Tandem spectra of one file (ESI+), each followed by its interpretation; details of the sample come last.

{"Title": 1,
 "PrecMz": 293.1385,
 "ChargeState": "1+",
 "peaks": {"153.091": [100, "C9H13O2+ (C7H8O3 lost)"],"135.080": [46, "C9H11O+ (C7H10O4 lost)"],"107.086": [42, "C8H11+ (C8H10O5 lost)"],"109.102": [17, "C8H13+ (C8H8O5 lost)"],"125.096": [13, "C8H13O+ (C8H8O4 lost)"],"149.023": [12, "C8H5O3+ (C8H16O2 lost)"],"159.117": [11, "C12H15+ (C4H6O5 lost)"],"293.139": [10, "precursor"],"105.070": [10, "C8H9+ (C8H12O5 lost)"],"229.121": 8,"89.868": 6,"74.097": 6,"233.115": 6,"54.893": 6,"62.006": 5}}
Assignment: C16H21O5+; most likely C16H20O5 as [M+H]+. No structure assigned. Observed at 5.5 min.

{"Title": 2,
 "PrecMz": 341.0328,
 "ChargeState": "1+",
 "peaks": {"107.050": [100, "C7H7O+"],"155.034": [54, "C7H7O4+ (C7H6O4S lost)"],"187.006": [23, "C7H7O4S+ (C7H6O4 lost)"],"99.045": [15, "C5H7O2+"],"127.039": [15, "C6H7O3+"],"71.050": [6, "C4H7O+"],"204.998": [5, "C6H5O8+ (C8H8S lost)"],"55.019": [4, "C3H3O+"],"145.065": 4,"173.060": 4,"100.104": 3,"78.960": 2}}
Assignment: Tentative composition C14H13O8S+. Observed at 5.9 min.
Chance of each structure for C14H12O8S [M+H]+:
O=C(O)c1cc(CCc2ccc(OS(=O)(=O)O)cc2)cc(=O)o1 (in silico): 0.07
O=C(Cc1ccc(OS(=O)(=O)O)cc1)c1c(O)cc(O)cc1O (in silico): 0.04
not listed: 0.89

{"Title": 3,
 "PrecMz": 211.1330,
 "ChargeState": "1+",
 "peaks": {"123.081": [100, "C8H11O+ (C4H8O2 lost)"],"211.133": [91, "precursor"],"153.091": [86, "C9H13O2+ (C3H6O lost)"],"111.044": [21, "C6H7O2+ (C6H12O lost)"],"125.096": [16, "C8H13O+ (C4H6O2 lost)"],"71.050": [16, "C4H7O+ (C8H12O2 lost)"],"151.112": [14, "C10H15O+ (C2H4O2 lost)"],"165.127": [12, "C11H17O+ (CH2O2 lost)"],"193.122": [6, "C12H17O2+ (H2O lost)"],"95.086": [5, "C7H11+ (C5H8O3 lost)"],"141.091": [5, "C8H13O2+ (C4H6O lost)"],"107.086": [4, "C8H11+ (C4H8O3 lost)"],"113.060": 4,"127.076": 4,"123.117": 3,"81.070": 3,"169.122": 3,"69.071": 3,"193.159": 3,"111.081": 2,"97.065": 2}}
Assignment: Ion formula C12H19O3+; adduct and structure open. Observed at 6.1 min.

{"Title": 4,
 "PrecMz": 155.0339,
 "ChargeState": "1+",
 "peaks": {"99.044": [100, "C5H7O2+ (C2O2 lost)"],"84.021": 43,"71.050": [41, "C4H7O+ (C3O3 lost)"],"127.039": [31, "C6H7O3+ (CO lost)"],"113.964": 13,"155.034": [12, "precursor"],"72.938": 10,"67.018": [9, "C4H3O+ (C3H4O3 lost)"],"131.974": 9,"55.019": [9, "C3H3O+ (C4H4O3 lost)"],"112.016": 8,"90.948": 4,"95.013": 4,"53.003": 3,"56.026": 3}}
Assignment: Ion formula C7H7O4+; adduct and structure open. Observed at 6.4 min.

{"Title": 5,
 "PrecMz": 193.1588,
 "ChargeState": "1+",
 "peaks": {"193.159": [100, "precursor"],"137.096": [68, "C9H13O+ (C4H8 lost)"],"175.148": [17, "C13H19+ (H2O lost)"],"109.101": [16, "C8H13+ (C5H8O lost)"],"135.117": [13, "C10H15+ (C3H6O lost)"],"151.112": [11, "C10H15O+ (C3H6 lost)"],"119.086": [6, "C9H11+ (C4H10O lost)"],"95.086": [6, "C7H11+ (C6H10O lost)"],"121.101": [6, "C9H13+ (C4H8O lost)"],"67.055": [3, "C5H7+ (C8H14O lost)"],"133.101": [3, "C10H13+ (C3H8O lost)"],"57.070": 3,"169.974": 3,"69.070": [3, "C5H9+ (C8H12O lost)"],"107.086": [3, "C8H11+ (C5H10O lost)"],"141.979": 2,"81.070": [2, "C6H9+ (C7H12O lost)"],"123.080": [2, "C8H11O+ (C5H10 lost)"],"123.117": [2, "C9H15+ (C4H6O lost)"],"93.070": [2, "C7H9+ (C6H12O lost)"],"109.065": [2, "C7H9O+ (C6H12 lost)"]}}
Assignment: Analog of Cashmeran (CC1C(C)(C)C2=C(C(=O)CCC2)C1(C)C); mass difference -14.0157, -CH2. That gives C13H20O ([M+H]+). Likely change: one CH2 fewer (demethylated form or lower homolog). Treat the relationship as a lead only. Observed at 6.6 min.

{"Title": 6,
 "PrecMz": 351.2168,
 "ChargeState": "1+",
 "peaks": {"333.206": [100, "C20H29O4+ (H2O lost)"],"287.202": [33, "C19H27O2+ (CH2O2 + H2O lost)"],"351.217": [30, "precursor"],"179.107": [29, "C11H15O2+ (C9H16O3 lost)"],"269.189": 10,"245.191": [10, "C17H25O+ (C3H6O4 lost)"],"227.179": [9, "C17H23+ (C3H8O5 lost)"],"133.101": [9, "C10H13+"],"119.086": [8, "C9H11+"],"107.086": [7, "C8H11+"]}}
Assignment: C20H31O5+; most likely C20H30O5 as [M+H]+. No structure assigned. Observed at 6.7 min.

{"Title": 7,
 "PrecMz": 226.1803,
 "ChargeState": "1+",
 "peaks": {"180.175": [100, "C12H22N+ (CH2O2 lost)"],"226.180": [95, "precursor"],"83.086": [80, "C6H11+ (C7H13NO2 lost)"],"81.070": [64, "C6H9+ (C7H15NO2 lost)"],"163.148": [56, "C12H19+ (CH5NO2 lost)"],"95.086": [51, "C7H11+ (C6H13NO2 lost)"],"97.101": [41, "C7H13+ (C6H11NO2 lost)"],"107.086": [37, "C8H11+ (C5H13NO2 lost)"],"69.070": [36, "C5H9+ (C8H15NO2 lost)"],"121.101": [35, "C9H13+ (C4H11NO2 lost)"],"55.055": [26, "C4H7+ (C9H17NO2 lost)"],"93.070": [24, "C7H9+ (C6H15NO2 lost)"],"57.071": [24, "C4H9+ (C9H15NO2 lost)"],"67.055": [21, "C5H7+ (C8H17NO2 lost)"],"181.158": [18, "C12H21O+ (CH3NO lost)"],"100.076": [16, "C5H10NO+ (C8H14O lost)"],"111.081": [15, "C7H11O+ (C6H13NO lost)"],"97.065": [15, "C6H9O+ (C7H15NO lost)"],"114.092": [15, "C6H12NO+ (C7H12O lost)"],"79.055": [14, "C6H7+ (C7H17NO2 lost)"],"124.113": [14, "C8H14N+ (C5H10O2 lost)"],"198.186": [13, "C12H24NO+ (CO lost)"]}}
Assignment: Ion formula C13H24NO2+; adduct and structure open. Observed at 6.7 min.
Chance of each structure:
13-amino-13-oxotridecanoic acid, NC(=O)CCCCCCCCCCCC(=O)O as [M+H-H2O]+ (in silico): 0.09
azacyclotetradecane-2,14-dione, O=C1CCCCCCCCCCCC(=O)N1 as [M+H]+: 0.03
12-(methylamino)-12-oxododecanoic acid, CNC(=O)CCCCCCCCCCC(=O)O as [M+H-H2O]+: 0.03
not listed: 0.85

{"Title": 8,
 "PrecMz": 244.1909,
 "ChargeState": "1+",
 "peaks": {"226.180": [100, "C13H24NO2+ (H2O lost)"],"180.175": [43, "C12H22N+ (CH2O2 + H2O lost)"],"81.070": [24, "C6H9+ (C7H17NO3 lost)"],"163.148": [21, "C12H19+ (CH7NO3 lost)"],"95.086": [19, "C7H11+ (C6H15NO3 lost)"],"83.086": [18, "C6H11+ (C7H15NO3 lost)"],"107.086": [15, "C8H11+ (C5H15NO3 lost)"],"97.102": [13, "C7H13+ (C6H13NO3 lost)"],"121.102": [9, "C9H13+ (C4H13NO3 lost)"],"181.159": [8, "C12H21O+ (CH5NO2 lost)"],"97.065": [8, "C6H9O+ (C7H17NO2 lost)"],"55.055": [8, "C4H7+ (C9H19NO3 lost)"],"93.071": [8, "C7H9+ (C6H17NO3 lost)"],"198.186": [8, "C12H24NO+ (CH2O2 lost)"],"111.080": [8, "C7H11O+ (C6H15NO2 lost)"],"67.055": [7, "C5H7+ (C8H19NO3 lost)"],"173.133": [7, "C13H17+ (H9NO3 lost)"],"69.071": [6, "C5H9+ (C8H17NO3 lost)"],"57.071": [6, "C4H9+ (C9H17NO3 lost)"],"79.055": [5, "C6H7+ (C7H19NO3 lost)"],"123.117": [4, "C9H15+ (C4H11NO3 lost)"],"71.086": [4, "C5H11+ (C8H15NO3 lost)"]}}
Assignment: C13H26NO3+; most likely C13H25NO3 as [M+H]+. No structure assigned. Class: Fatty Acyls. Observed at 6.8 min.
Chance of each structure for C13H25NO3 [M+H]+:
13-amino-13-oxotridecanoic acid, NC(=O)CCCCCCCCCCCC(=O)O (in silico): 0.21
not listed: 0.79

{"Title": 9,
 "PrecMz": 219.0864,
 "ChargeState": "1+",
 "peaks": {"127.039": [100, "C6H7O3+ (C3H8O3 lost)"],"71.050": [41, "C4H7O+ (C5H8O5 lost)"],"99.044": [37, "C5H7O2+ (C4H8O4 lost)"],"155.034": [31, "C7H7O4+ (C2H8O2 lost)"],"157.050": [8, "C7H9O4+ (C2H6O2 lost)"],"203.143": 5,"172.992": 4,"117.019": 4,"169.050": 4,"196.008": 3,"112.016": 3,"195.943": 3,"159.116": 2,"119.086": 2,"84.021": 2,"177.091": 2}}
Assignment: C9H15O6+; most likely C9H14O6 as [M+H]+. No structure assigned. Observed at 6.9 min.

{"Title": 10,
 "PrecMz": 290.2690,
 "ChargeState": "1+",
 "peaks": {"290.269": [100, "precursor"],"242.248": [63, "C15H32NO+ (CH4O2 lost)"],"88.076": [17, "C4H10NO+"],"74.061": [15, "C3H8NO+"],"56.050": [12, "C3H6N+"],"122.081": [12, "C4H12NO3+ (C12H24 lost)"],"57.071": [9, "C4H9+"],"58.066": [8, "C3H8N+"],"118.087": [7, "C5H12NO2+ (C11H24O lost)"],"60.045": [6, "C2H6NO+"],"71.086": [4, "C5H11+"],"272.258": 3,"86.060": [3, "C4H8NO+"]}}
Assignment: Ion formula C16H36NO3+; adduct and structure open. Class: Organonitrogen compounds. Observed at 7.1 min.

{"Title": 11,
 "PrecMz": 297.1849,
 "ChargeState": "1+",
 "peaks": {"297.185": [100, "precursor"],"145.101": [81, "C11H13+ (C9H12O2 lost)"],"195.117": [32, "C15H15+ (C5H10O2 lost)"],"251.179": [31, "C19H23+ (CH2O2 lost)"],"236.156": [31, "C18H20+•"],"282.161": 24,"131.085": [10, "C10H11+ (C10H14O2 lost)"],"237.163": 10,"93.070": [9, "C7H9+"],"169.101": [9, "C13H13+ (C7H12O2 lost)"],"181.100": 8,"211.149": [8, "C16H19+ (C4H6O2 lost)"],"95.086": [7, "C7H11+"],"209.132": [7, "C16H17+ (C4H8O2 lost)"],"157.100": 5,"119.086": [5, "C9H11+ (C11H14O2 lost)"],"183.117": [4, "C14H15+ (C6H10O2 lost)"],"159.116": 4,"156.197": 3}}
Assignment: Ion formula C20H25O2+; adduct and structure open. Class: Prenol lipids. Observed at 7.3 min.

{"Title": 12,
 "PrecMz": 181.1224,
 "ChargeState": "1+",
 "peaks": {"111.044": [100, "C6H7O2+ (C5H10 lost)"],"125.060": [40, "C7H9O2+ (C4H8 lost)"],"107.086": [36, "C8H11+ (C3H6O2 lost)"],"181.122": [29, "precursor"],"135.080": [28, "C9H11O+ (C2H6O lost)"],"135.117": [26, "C10H15+ (CH2O2 lost)"],"55.055": [25, "C4H7+ (C7H10O2 lost)"],"116.972": 23,"93.070": [22, "C7H9+ (C4H8O2 lost)"],"145.101": [20, "C11H13+ (2 H2O lost)"],"163.112": [19, "C11H15O+ (H2O lost)"],"95.086": [14, "C7H11+ (C4H6O2 lost)"],"83.050": [12, "C5H7O+ (C6H10O lost)"],"57.071": [11, "C4H9+ (C7H8O2 lost)"],"111.081": [7, "C7H11O+ (C4H6O lost)"],"81.070": [7, "C6H9+ (C5H8O2 lost)"],"123.081": [7, "C8H11O+ (C3H6O lost)"],"113.060": [7, "C6H9O2+ (C5H8 lost)"],"85.065": [6, "C5H9O+ (C6H8O lost)"],"121.065": [6, "C8H9O+ (C3H8O lost)"],"109.065": [6, "C7H9O+ (C4H8O lost)"],"79.055": [6, "C6H7+ (C5H10O2 lost)"]}}
Assignment: C11H17O2+; most likely C11H16O2 as [M+H]+. No structure assigned. Observed at 7.3 min.

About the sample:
Source given for the study: environmental samples
Mass spectrometer: Q Exactive HF
Preparation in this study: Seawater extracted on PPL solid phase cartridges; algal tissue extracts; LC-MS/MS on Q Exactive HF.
Material: algal tissue extract
Setting: kelp forest site 2
Project: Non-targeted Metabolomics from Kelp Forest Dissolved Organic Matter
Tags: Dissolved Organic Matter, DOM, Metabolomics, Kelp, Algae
